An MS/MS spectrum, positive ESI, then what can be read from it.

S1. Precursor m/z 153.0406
55.029	2
55.055	3
65.039	4
67.054	2
69.034	2
69.070	2
70.065	3
70.942	2
79.054	4
81.070	2
82.040	3	C3H4N3+ (loss of C2HNO2)
82.065	5
83.049	5
84.081	3
93.033	4
93.070	5
97.065	2
107.049	5
107.060	2
107.086	3
110.035	56	C4H4N3O+ (loss of HNCO)
110.060	2
111.044	7
111.055	3
111.968	3
115.970	2
125.060	6
125.071	4
126.055	2
128.045	9
129.986	8
135.044	2
135.055	2
135.092	2
136.014	9
153.041	100	precursor
Interpretation: Ion C5H5N4O2+, likely [M+H]+ of C5H4N4O2; structure open. (p = 0.90). Retention time: 0.8 min.
Candidates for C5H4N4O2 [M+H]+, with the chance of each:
Oxypurinol, O=c1nc2[nH][nH]cc-2c(=O)[nH]1 0.14
3-hydroxy-7H-purin-6-one, O=c1ncn(O)c2nc[nH]c12 0.05
none of these 0.81

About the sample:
Organism or sample type: Mus musculus
Acquired on: Q Exactive
Setting: ileum
Distance from anus: 15 cm
Health: healthy
Treatment: uninfected control
Method: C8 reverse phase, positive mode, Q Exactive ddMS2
Time: 12 days post infection
Material: small intestine tissue
Project: Mice GIMap Small-Intestine Positive
